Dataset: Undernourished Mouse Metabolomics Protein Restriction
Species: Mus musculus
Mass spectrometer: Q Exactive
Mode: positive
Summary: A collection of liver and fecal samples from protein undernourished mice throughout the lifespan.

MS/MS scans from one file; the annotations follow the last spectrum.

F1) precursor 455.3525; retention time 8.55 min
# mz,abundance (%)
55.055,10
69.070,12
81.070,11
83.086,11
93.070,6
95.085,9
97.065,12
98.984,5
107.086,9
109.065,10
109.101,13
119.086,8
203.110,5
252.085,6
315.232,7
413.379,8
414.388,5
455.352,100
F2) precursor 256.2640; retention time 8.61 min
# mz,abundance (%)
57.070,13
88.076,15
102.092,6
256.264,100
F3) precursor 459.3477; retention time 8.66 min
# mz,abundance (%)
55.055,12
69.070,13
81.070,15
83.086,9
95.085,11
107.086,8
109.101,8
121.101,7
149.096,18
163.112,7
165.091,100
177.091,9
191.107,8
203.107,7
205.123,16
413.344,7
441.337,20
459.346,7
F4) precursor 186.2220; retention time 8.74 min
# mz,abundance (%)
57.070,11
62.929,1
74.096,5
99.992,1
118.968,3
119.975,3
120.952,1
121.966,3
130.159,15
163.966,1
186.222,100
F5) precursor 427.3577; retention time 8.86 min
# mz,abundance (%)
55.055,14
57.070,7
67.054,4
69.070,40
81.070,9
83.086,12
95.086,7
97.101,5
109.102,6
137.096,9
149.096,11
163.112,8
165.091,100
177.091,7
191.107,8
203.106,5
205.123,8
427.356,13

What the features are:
F1 (455.3525): Composition C30H47O3+; not identified further.
Annotated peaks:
  55.055 = C4H7+
  69.070 = C5H9+
  81.070 = C6H9+
  83.086 = C6H11+
  93.070 = C7H9+
  95.085 = C7H11+
  97.065 = C6H9O+
  107.086 = C8H11+
  109.065 = C7H9O+
  109.101 = C8H13+
  119.086 = C9H11+
  315.232 = C21H31O2+
  455.352 = precursor
Possible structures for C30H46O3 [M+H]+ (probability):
  C=CCCCCCCCCC(=O)OC1CCC2C3CCC4=CC(=O)CCC4C3CCC12CC 10%
  Testosterone undecylenate, C=CCCCCCCCCC(=O)OC1CCC2C3CCC4=CC(=O)CCC4(C)C3CCC12C 9%
  none of these 81%
F2 (256.2640): Likely formula C16H33NO ([M+H]+, ion C16H34NO+).
Annotated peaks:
  57.070 = C4H9+
  88.076 = C4H10NO+
  102.092 = C5H12NO+
  256.264 = precursor
Possible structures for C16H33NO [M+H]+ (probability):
  Palmitamide, CCCCCCCCCCCCCCCC(N)=O 22%
  4-Dodecylmorpholine, CCCCCCCCCCCCN1CCOCC1 4%
  none of these 74%
F3 (459.3477): Composition C29H47O4+; not identified further. Class: Prenol lipids.
Annotated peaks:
  55.055 = C4H7+
  69.070 = C5H9+
  81.070 = C6H9+
  83.086 = C6H11+
  95.085 = C7H11+
  107.086 = C8H11+
  109.101 = C8H13+
  121.101 = C9H13+
  149.096 = C10H13O+
  163.112 = C11H15O+
  165.091 = C10H13O2+
  177.091 = C11H13O2+
  191.107 = C12H15O2+
  203.107 = C13H15O2+
  205.123 = C13H17O2+
  441.337 = C29H45O3+ (H2O lost)
  459.346 = precursor
F4 (186.2220): Composition C12H28N+; not identified further.
Annotated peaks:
  57.070 = C4H9+
  74.096 = C4H12N+
  130.159 = C8H20N+ (C4H8 lost)
  186.222 = precursor
F5 (427.3577): Composition C29H47O2+; not identified further.
Annotated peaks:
  55.055 = C4H7+
  57.070 = C4H9+
  67.054 = C5H7+
  69.070 = C5H9+
  81.070 = C6H9+
  83.086 = C6H11+
  95.086 = C7H11+
  97.101 = C7H13+
  109.102 = C8H13+
  137.096 = C9H13O+
  149.096 = C10H13O+
  163.112 = C11H15O+
  165.091 = C10H13O2+
  177.091 = C11H13O2+
  191.107 = C12H15O2+
  203.106 = C13H15O2+
  205.123 = C13H17O2+
  427.356 = precursor
